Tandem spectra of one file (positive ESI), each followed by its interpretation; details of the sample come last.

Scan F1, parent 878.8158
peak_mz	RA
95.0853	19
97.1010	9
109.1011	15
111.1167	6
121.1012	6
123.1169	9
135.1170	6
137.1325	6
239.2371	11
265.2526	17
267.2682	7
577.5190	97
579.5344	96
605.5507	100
Level 3: TG 52:1 | C55H104O6 | [M+NH4]+. Eluted at 1713 s.
Assigned peaks: m/z 605.5507 C39H73O4+; m/z 579.5344 C37H71O4+; m/z 577.5190 C37H69O4+; m/z 267.2682 C18H35O+; m/z 265.2526 C18H33O+; m/z 239.2371 C16H31O+; m/z 137.1325 C10H17+; m/z 135.1170 C10H15+; m/z 123.1169 C9H15+; m/z 121.1012 C9H13+; m/z 111.1167 C8H15+; m/z 109.1011 C8H13+; m/z 97.1010 C7H13+; m/z 95.0853 C7H11+

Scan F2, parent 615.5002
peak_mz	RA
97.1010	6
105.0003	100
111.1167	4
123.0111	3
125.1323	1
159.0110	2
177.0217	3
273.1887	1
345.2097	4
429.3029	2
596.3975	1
C36H71O5S+; most likely C36H70O5S as [M+H]+. No structure assigned. Likely class: Carboxylic acids and derivatives. Confidence 0.97. Eluted at 1344 s.
Assigned peaks: m/z 111.1167 C8H15+; m/z 105.0003 C3H5O2S+; m/z 97.1010 C7H13+

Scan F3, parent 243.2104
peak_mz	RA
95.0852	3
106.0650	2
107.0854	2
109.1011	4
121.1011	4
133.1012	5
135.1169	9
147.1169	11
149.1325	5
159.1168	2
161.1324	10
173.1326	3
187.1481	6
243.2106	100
Ion formula C18H27+; adduct and structure open. Confidence 1.00. Eluted at 1705 s.
Assigned peaks: m/z 243.2106 precursor; m/z 187.1481 C14H19+ (loss of C4H8); m/z 173.1326 C13H17+ (loss of C5H10); m/z 161.1324 C12H17+ (loss of C6H10); m/z 159.1168 C12H15+ (loss of C6H12); m/z 149.1325 C11H17+ (loss of C7H10); m/z 147.1169 C11H15+ (loss of C7H12); m/z 135.1169 C10H15+ (loss of C8H12); m/z 133.1012 C10H13+ (loss of C8H14); m/z 121.1011 C9H13+ (loss of C9H14); m/z 109.1011 C8H13+ (loss of C10H14); m/z 107.0854 C8H11+ (loss of C10H16); m/z 95.0852 C7H11+ (loss of C11H16)

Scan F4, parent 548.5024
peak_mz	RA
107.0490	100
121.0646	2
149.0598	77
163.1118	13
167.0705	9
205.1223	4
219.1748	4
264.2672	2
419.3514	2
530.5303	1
Ion formula C35H66NO3+; adduct and structure open. Likely class: Fatty Acyls. Confidence 0.99. Eluted at 1396 s.
Assigned peaks: m/z 205.1223 C13H17O2+; m/z 167.0705 C9H11O3+; m/z 163.1118 C11H15O+; m/z 149.0598 C9H9O2+; m/z 107.0490 C7H7O+

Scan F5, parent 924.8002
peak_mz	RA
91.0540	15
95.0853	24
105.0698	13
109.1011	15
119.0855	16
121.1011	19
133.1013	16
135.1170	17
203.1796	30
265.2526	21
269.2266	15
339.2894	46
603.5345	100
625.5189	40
triacylglycerol; TG 56:6; C59H102O6; [M+NH4]+. Sum composition; the individual chains are not resolved. Eluted at 1652 s.
Assigned peaks: m/z 625.5189 C41H69O4+; m/z 603.5345 C39H71O4+; m/z 339.2894 C21H39O3+; m/z 269.2266 C20H29+; m/z 265.2526 C18H33O+; m/z 203.1796 C15H23+; m/z 135.1170 C10H15+; m/z 133.1013 C10H13+; m/z 121.1011 C9H13+; m/z 119.0855 C9H11+; m/z 109.1011 C8H13+; m/z 105.0698 C8H9+; m/z 95.0853 C7H11+; m/z 91.0540 C7H7+

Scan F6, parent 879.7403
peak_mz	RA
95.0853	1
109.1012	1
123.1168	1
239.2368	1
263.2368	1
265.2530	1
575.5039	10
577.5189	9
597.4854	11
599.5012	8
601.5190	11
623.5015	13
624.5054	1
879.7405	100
C55H100NaO6+; most likely C55H100O6 as [M+Na]+. No structure assigned. Likely class: Glycerolipids. Confidence 0.99. Eluted at 1662 s.
Assigned peaks: m/z 879.7405 precursor; m/z 623.5015 C39H68NaO4+; m/z 601.5190 C39H69O4+; m/z 599.5012 C37H68NaO4+; m/z 597.4854 C37H66NaO4+; m/z 577.5189 C37H69O4+; m/z 575.5039 C37H67O4+; m/z 265.2530 C18H33O+; m/z 263.2368 C18H31O+; m/z 239.2368 C16H31O+; m/z 123.1168 C9H15+; m/z 109.1012 C8H13+; m/z 95.0853 C7H11+

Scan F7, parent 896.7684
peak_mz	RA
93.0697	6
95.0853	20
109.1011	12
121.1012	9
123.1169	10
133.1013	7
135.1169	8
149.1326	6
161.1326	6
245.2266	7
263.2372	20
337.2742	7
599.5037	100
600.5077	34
Level 3: TG 54:6 | C57H98O6 | [M+NH4]+. Sum composition; the individual chains are not resolved. Eluted at 1606 s.
Assigned peaks: m/z 599.5037 C39H67O4+; m/z 337.2742 C21H37O3+; m/z 263.2372 C18H31O+; m/z 245.2266 C18H29+; m/z 161.1326 C12H17+; m/z 149.1326 C11H17+; m/z 135.1169 C10H15+; m/z 133.1013 C10H13+; m/z 123.1169 C9H15+; m/z 121.1012 C9H13+; m/z 109.1011 C8H13+; m/z 95.0853 C7H11+; m/z 93.0697 C7H9+

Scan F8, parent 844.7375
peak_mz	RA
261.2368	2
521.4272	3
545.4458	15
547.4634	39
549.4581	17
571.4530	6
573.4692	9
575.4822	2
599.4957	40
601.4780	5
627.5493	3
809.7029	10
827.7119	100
Ion formula probably C53H98NO6+. Eluted at 1604 s.
Assigned peaks: m/z 827.7119 C53H95O6+ (loss of NH3); m/z 809.7029 C53H93O5+ (loss of H2O + NH3); m/z 545.4458 C34H59NO4+•

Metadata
Acquired on: LTQ Velos ETD
Method: lipidomics LC-MS/MS positive mode
Run type: pooled QC
Study: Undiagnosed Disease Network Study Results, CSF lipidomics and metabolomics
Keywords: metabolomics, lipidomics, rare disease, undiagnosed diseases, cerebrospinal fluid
